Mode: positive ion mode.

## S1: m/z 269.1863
81.0700   4 (C6H9+)
83.0495   1
85.0290   1
95.0859   1
97.0648   2
98.0971   1
107.0495   3 (C7H7O+)
107.0851   2 (C8H11+)
109.0648   1
114.0547   2
114.0916   8 (C6H12NO+)
123.0412   1
123.1169   46 (C9H15+)
135.0802   1
138.1278   27 (C9H16N+)
140.1069   6 (C8H14NO+)
147.0797   2 (C10H11O+)
151.0759   2 (C9H11O2+)
153.0555   1
156.1386   4 (C9H18NO+)
173.0960   2
180.1020   40 (C10H14NO2+)
180.1370   1
191.1063   2 (C12H15O2+)
233.1183   2
236.1647   5
251.1274   2
269.1863   100 (C14H25N2O3+ (precursor))
What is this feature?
Ion formula C14H25N2O3+; adduct and structure open. RT = 118 s.
Possible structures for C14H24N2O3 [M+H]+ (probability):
CC1CC(=O)N(C2CC(C)(C)N(O)C(C)(C)C2)C1=O (10%)
something else (90%)

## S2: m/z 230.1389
79.0545   11 (C6H7+)
81.0700   13 (C6H9+)
83.0493   5 (C5H7O+)
87.0442   5 (C4H7O2+)
88.0758   7
91.0542   7 (C7H7+)
93.0700   23 (C7H9+)
95.0856   7 (C7H11+)
97.0652   8 (C6H9O+)
97.1012   4
99.0443   5 (C5H7O2+)
107.0491   6 (C7H7O+)
107.0856   22 (C8H11+)
109.0649   8 (C7H9O+)
111.0441   16 (C6H7O2+)
111.0805   33 (C7H11O+)
115.0389   6 (C5H7O3+)
117.0699   7 (C9H9+)
125.0961   18 (C8H13O+)
127.0753   6 (C7H11O2+)
128.0707   4
131.0857   7 (C10H11+)
135.0805   32 (C9H11O+)
137.0598   31 (C8H9O2+)
149.0961   14 (C10H13O+)
153.0912   100 (C9H13O2+)
155.0704   100 (C8H11O3+)
166.1231   4
167.1068   9 (C10H15O2+)
169.0854   4 (C9H13O3+)
177.0911   25 (C11H13O2+)
194.1173   4 (C11H16NO2+)
195.1017   55 (C11H15O3+)
212.1285   6 (C11H18NO3+)
213.1123   87 (C11H17O4+)
230.1361   20 (C11H20NO4+ (precursor))
What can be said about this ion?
Ion formula C11H20NO4+; adduct and structure open. RT = 121 s

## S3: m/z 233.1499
81.0700   6 (C6H9+)
83.0494   8 (C5H7O+)
84.0809   3
105.0334   2
112.0758   31 (C6H10NO+)
123.1169   100 (C9H15+)
168.1388   5
170.1173   4
180.1105   2
198.1202   3
215.1393   20 (C10H19N2O3+)
215.9786   29
Which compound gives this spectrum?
Best ion formula, uncertain: C10H21N2O4+. RT = 122 s

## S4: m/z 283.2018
81.0699   1
84.0809   2 (C5H10N+)
100.0757   1 (C5H10NO+)
107.0488   1
110.0602   6 (C6H8NO+)
111.0441   5 (C6H7O2+)
123.1167   2 (C9H15+)
128.0705   3 (C6H10NO2+)
136.0756   2 (C8H10NO+)
138.1278   22 (C9H16N+)
154.0861   1 (C8H12NO2+)
156.1384   7 (C9H18NO+)
173.1637   1
176.1074   2
192.1382   4 (C12H18NO+)
194.1175   1 (C11H16NO2+)
265.1912   19 (C15H25N2O2+)
283.2018   100 (C15H27N2O3+ (precursor))
What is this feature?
Ion formula C15H27N2O3+; adduct and structure open. RT = 122 s

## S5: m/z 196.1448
95.0604   100 (C5H7N2+)
113.0710   83 (C5H9N2O+)
122.0601   11 (C7H8NO+)
178.1225   6
178.1346   16 (C10H16N3+)
196.1452   63 (C10H18N3O+ (precursor))
Identity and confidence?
C10H18N3O+; most likely C10H17N3O as [M+H]+. No structure assigned. RT = 124 s

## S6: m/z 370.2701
83.0494   5 (C5H7O+)
93.0701   2 (C7H9+)
95.0854   4 (C7H11+)
98.0964   14 (C6H12N+)
99.0788   2
109.1013   3 (C8H13+)
119.0858   2 (C9H11+)
135.1166   6 (C10H15+)
137.0959   3 (C9H13O+)
151.1479   4 (C11H19+)
175.1477   3 (C13H19+)
181.8189   2
193.1589   14 (C13H21O+)
210.1479   3 (C12H20NO2+)
212.1282   8 (C11H18NO3+)
224.2013   5 (C14H26NO+)
232.2060   5 (C16H26N+)
250.2177   10 (C16H28NO+)
257.1496   4 (C12H21N2O4+)
266.2118   24 (C16H28NO2+)
271.2022   25 (C14H27N2O3+)
279.1082   2
285.7532   2
305.2591   7
306.2418   3
313.2122   23 (C16H29N2O4+)
323.2693   16
340.2723   2
352.2605   2 (C19H34N3O3+)
370.2703   100 (C19H36N3O4+ (precursor))
What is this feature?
C19H36N3O4+; most likely C19H35N3O4 as [M+H]+. No structure assigned. RT = 127 s

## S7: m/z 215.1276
81.0701   21 (C6H9+)
83.0494   13 (C5H7O+)
85.0649   10 (C5H9O+)
88.0758   93
91.0542   8 (C7H7+)
93.0699   10 (C7H9+)
95.0491   7 (C6H7O+)
95.0854   13 (C7H11+)
97.0649   36 (C6H9O+)
99.0805   19 (C6H11O+)
105.0699   13 (C8H9+)
107.0854   9 (C8H11+)
109.0646   7 (C7H9O+)
109.1010   12 (C8H13+)
111.0441   21 (C6H7O2+)
112.0758   45
113.0598   12 (C6H9O2+)
119.0857   17 (C9H11+)
123.0805   27
123.1169   43 (C9H15+)
125.0601   14 (C7H9O2+)
133.1013   34 (C10H13+)
137.0597   10 (C8H9O2+)
137.0960   26 (C9H13O+)
151.1118   100 (C10H15O+)
155.0703   28 (C8H11O3+)
155.1065   7 (C9H15O2+)
161.0963   15 (C11H13O+)
168.1384   20
169.1215   14 (C10H17O2+)
169.1340   21
179.1066   61 (C11H15O2+)
197.0704   8
197.1169   38 (C11H17O3+)
197.1358   11
215.1262   10 (C11H19O4+ (precursor))
Annotation?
Ion formula C11H19O4+; adduct and structure open. RT = 128 s

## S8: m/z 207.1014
79.0545   3
81.0339   4
83.0490   3
87.0441   3
91.0542   16 (C7H7+)
95.0126   5 (C5H3O2+)
95.0490   6 (C6H7O+)
105.0336   100 (C7H5O+)
105.0693   4
107.0493   9 (C7H7O+)
108.0523   5
109.0286   11 (C6H5O2+)
111.0442   10 (C6H7O2+)
117.0700   9 (C9H9+)
119.0855   6 (C9H11+)
121.0650   7 (C8H9O+)
128.0619   6
129.0696   5 (C10H9+)
130.9986   3
133.0647   10 (C9H9O+)
133.1012   4 (C10H13+)
139.0396   3
143.0857   25 (C11H11+)
145.0650   17 (C10H9O+)
147.0807   10 (C10H11O+)
149.0965   4
161.0596   3
161.0962   23 (C11H13O+)
163.0753   3
165.0910   4
171.0802   10 (C12H11O+)
179.0702   6 (C10H11O3+)
189.0568   3
189.0739   15
189.0912   22 (C12H13O2+)
207.0996   28 (C12H15O3+ (precursor))
What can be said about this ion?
Ion formula C12H15O3+; adduct and structure open. RT = 128 s

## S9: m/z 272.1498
81.0701   3
86.0964   3
93.0699   5 (C7H9+)
95.0493   4 (C6H7O+)
97.0649   5 (C6H9O+)
99.0443   3
107.0493   4
109.0649   5 (C7H9O+)
111.0442   16 (C6H7O2+)
115.0394   2
121.0647   4 (C8H9O+)
121.1012   2
125.0596   4 (C7H9O2+)
129.0700   3
131.0857   4 (C10H11+)
137.0597   3
139.0755   3
145.1014   5 (C11H13+)
151.0755   4
159.0805   3
163.1122   4 (C11H15O+)
167.1068   4
173.0968   11 (C12H13O+)
177.0910   8 (C11H13O2+)
179.0699   3
191.1070   18 (C12H15O2+)
193.0857   4
195.1012   9 (C11H15O3+)
197.0804   6 (C10H13O4+)
201.0913   8 (C13H13O2+)
209.1173   6 (C12H17O3+)
219.1014   19 (C13H15O3+)
237.1124   100 (C13H17O4+)
254.1168   3
255.1230   35 (C13H19O5+)
272.1508   3 (C13H22NO5+ (precursor))
What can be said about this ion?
C13H22NO5+; most likely C13H18O5 as [M+NH4]+. No structure assigned. RT = 128 s

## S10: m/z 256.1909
81.0700   1 (C6H9+)
82.0654   2 (C5H8N+)
83.0494   1 (C5H7O+)
88.0758   13 (C4H10NO+)
89.0599   1
94.0651   2 (C6H8N+)
95.0492   2 (C6H7O+)
98.0599   1 (C5H8NO+)
112.0758   3 (C6H10NO+)
116.0706   2 (C5H10NO2+)
133.0858   1
138.0910   1
142.0864   23 (C7H12NO2+)
143.1066   1 (C8H15O2+)
145.0650   1
151.1118   12 (C10H15O+)
154.0497   2
156.1020   14 (C8H14NO2+)
157.1013   1 (C12H13+)
164.1069   3
175.0754   1
175.1118   1 (C12H15O+)
179.1062   1 (C11H15O2+)
182.0815   5
188.1647   2 (C10H22NO2+)
193.0857   1
203.1063   2
210.1488   5 (C12H20NO2+)
221.0813   1
221.1175   2
238.1219   5
238.1440   21
239.0914   1
239.1275   2
239.1495   1
256.1909   100 (C14H26NO3+ (precursor))
What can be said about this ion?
Ion formula C14H26NO3+; adduct and structure open. RT = 129 s

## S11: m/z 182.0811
81.0337   8 (C5H5O+)
91.0544   2
95.0492   4
96.0445   100 (C5H6NO+)
97.0285   7 (C5H5O2+)
111.0441   7 (C6H7O2+)
114.0550   2
119.0493   3
121.0648   2
123.0442   4
126.0630   3
136.0757   13 (C8H10NO+)
137.0598   14 (C8H9O2+)
147.0442   5 (C9H7O2+)
164.0707   40 (C9H10NO2+)
164.1161   6
165.0547   11 (C9H9O3+)
182.0822   43 (C9H12NO3+ (precursor))
What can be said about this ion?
Ion formula C9H12NO3+; adduct and structure open. RT = 130 s

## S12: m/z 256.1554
82.0653   6 (C5H8N+)
83.0495   7 (C5H7O+)
88.0757   16 (C4H10NO+)
89.0598   9 (C4H9O2+)
93.0699   3
94.0652   3
95.0492   4 (C6H7O+)
111.0441   3
112.0756   3
119.0852   3
133.0862   5 (C6H13O3+)
137.0957   3
138.0912   3
142.0863   29 (C7H12NO2+)
151.1118   13 (C10H15O+)
154.0501   8 (C7H8NO3+)
156.1020   17 (C8H14NO2+)
157.1019   3
161.0595   3
164.1073   12 (C10H14NO+)
175.0749   5 (C11H11O2+)
175.1117   5 (C12H15O+)
182.0812   20 (C9H12NO3+)
185.0962   3
193.0860   6 (C11H13O3+)
203.1067   8 (C13H15O2+)
210.1487   16 (C12H20NO2+)
221.0811   5
221.1173   13 (C13H17O3+)
238.0945   6
238.1216   14 (C13H18O4+•)
238.1438   100 (C13H20NO3+)
239.0920   6
239.1277   9 (C13H19O4+)
239.1499   4
256.1568   7 (C13H22NO4+ (precursor))
Annotation?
C13H22NO4+; most likely C13H21NO4 as [M+H]+. No structure assigned. RT = 131 s

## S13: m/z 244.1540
79.0544   17 (C6H7+)
81.0699   15 (C6H9+)
83.0490   7 (C5H7O+)
91.0544   7 (C7H7+)
93.0700   34 (C7H9+)
95.0492   7 (C6H7O+)
95.0856   9 (C7H11+)
97.0647   9 (C6H9O+)
105.0698   11 (C8H9+)
107.0493   7 (C7H7O+)
107.0854   7 (C8H11+)
109.0652   7 (C7H9O+)
111.0440   18 (C6H7O2+)
119.0854   10 (C9H11+)
121.1012   100 (C9H13+)
123.0802   11
123.1165   6 (C9H15+)
125.0597   11 (C7H9O2+)
131.0858   22 (C10H11+)
135.0806   9 (C9H11O+)
139.1116   7 (C9H15O+)
145.1016   16 (C11H13+)
147.0805   9 (C10H11O+)
149.0962   37 (C10H13O+)
151.0753   12 (C9H11O2+)
163.1122   21 (C11H15O+)
167.1067   57 (C10H15O2+)
169.0858   9 (C9H13O3+)
173.0963   20 (C12H13O+)
185.1170   7 (C10H17O3+)
191.1069   53 (C12H15O2+)
198.0914   8
209.1172   67 (C12H17O3+)
226.0863   66
226.1433   8 (C12H20NO3+)
227.1268   54 (C12H19O4+)
Identity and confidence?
C12H22NO4+; most likely C12H18O4 as [M+NH4]+. No structure assigned. RT = 132 s

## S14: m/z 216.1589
79.0545   7 (C6H7+)
81.0702   5 (C6H9+)
83.0856   7 (C6H11+)
85.0286   4 (C4H5O2+)
88.0759   4 (C4H10NO+)
93.0700   14 (C7H9+)
95.0489   4 (C6H7O+)
95.0855   6 (C7H11+)
97.0650   7 (C6H9O+)
99.0435   4 (C5H7O2+)
105.0700   5 (C8H9+)
107.0855   13 (C8H11+)
109.1012   6 (C8H13+)
111.0807   8 (C7H11O+)
121.1012   7 (C9H13+)
123.0805   11
125.0962   24 (C8H13O+)
133.9269   9
134.0058   7
134.0602   8
134.1040   6
135.0809   20 (C9H11O+)
139.0758   5 (C8H11O2+)
151.9375   21
152.0161   6
153.0912   22 (C9H13O2+)
156.1384   11 (C9H18NO+)
163.0753   8
163.1121   4 (C11H15O+)
169.9730   11
181.0854   14
181.1226   9 (C11H17O2+)
198.0909   6
198.1487   54 (C11H20NO2+)
199.0963   33
216.1596   100 (C11H22NO3+ (precursor))
Best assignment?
Ion formula C11H22NO3+; adduct and structure open. RT = 133 s

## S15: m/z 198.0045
91.0543   2
126.9555   4
135.0807   3
136.0216   11 (C7H6NS+)
144.9662   3
150.0007   2
179.9937   100 (C8H6NS2+)
182.9809   41 (C7H5NOS2+•)
198.0043   81 (C8H8NOS2+ (precursor))
Best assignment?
C8H8NOS2+; most likely C8H7NOS2 as [M+H]+. No structure assigned. RT = 134 s.
Possible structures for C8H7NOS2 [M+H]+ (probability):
2-methylsulfinyl-1,3-benzothiazole, CS(=O)c1nc2ccccc2s1 (in silico) (20%)
something else (80%)

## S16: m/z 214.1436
79.0544   3
81.0701   2
83.0856   3
90.9033   3
93.0701   3
95.0857   3
97.0283   2
100.1121   26 (C6H14N+)
105.0700   22 (C8H9+)
107.0492   3
107.0851   2
114.0548   4
115.0390   21 (C5H7O3+)
120.0557   27
123.0805   43
131.9299   10
132.0655   2
133.0646   7 (C9H9O+)
136.0506   39
137.0962   3
149.9405   24
151.0755   95 (C9H11O2+)
161.0961   4
164.0456   18
168.1385   12 (C10H18NO+)
172.9564   2
178.1219   2
179.0711   2
179.1068   8 (C11H15O2+)
196.1332   100 (C11H18NO2+)
197.0814   2
197.1172   4 (C11H17O3+)
214.1438   77 (C11H20NO3+ (precursor))
Identity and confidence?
Ion formula C11H20NO3+; adduct and structure open. RT = 134 s

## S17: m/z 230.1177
91.0543   64 (C7H7+)
93.0700   3
107.0859   3
119.0492   14 (C8H7O+)
131.0857   4
134.0600   3
135.0806   4
137.0599   7 (C8H9O2+)
149.0967   3
153.0912   10 (C9H13O2+)
155.0705   5
167.0855   2
169.0858   2
177.0913   6 (C11H13O2+)
184.0839   2
185.1367   2
194.0966   23 (C14H12N+)
195.0806   2
195.1015   11
212.0789   7
212.1072   100 (C14H14NO+)
212.1630   5
213.1125   9
230.1183   51 (C14H16NO2+ (precursor))
Which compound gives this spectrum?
C14H16NO2+; most likely C14H15NO2 as [M+H]+. No structure assigned. RT = 135 s

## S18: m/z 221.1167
79.0545   2
83.0493   38 (C5H7O+)
87.0441   4 (C4H7O2+)
91.0543   3
95.0490   3
97.0647   4 (C6H9O+)
100.0757   7
101.0598   7 (C5H9O2+)
105.0336   47 (C7H5O+)
105.0699   3
107.0492   5 (C7H7O+)
115.0541   2
121.0648   24 (C8H9O+)
129.0696   2
133.0648   100 (C9H9O+)
133.1009   2
143.0856   3
147.0806   3
157.0650   3
157.1013   4
161.0600   4 (C10H9O2+)
161.0959   2
173.0962   2
175.0758   3
175.1119   3
177.1023   3
185.0962   8 (C13H13O+)
203.1067   51 (C13H15O2+)
221.1160   21 (C13H17O3+ (precursor))
What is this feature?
Ion formula C13H17O3+; adduct and structure open. RT = 135 s

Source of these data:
Organism: Marinobacter
Acquired on: Q Exactive
Preparation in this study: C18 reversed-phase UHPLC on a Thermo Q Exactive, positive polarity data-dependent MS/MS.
Treatment: iron 3 mM
Study: Bacterial inhibitory zone exp 20190118
Tags: bacteria
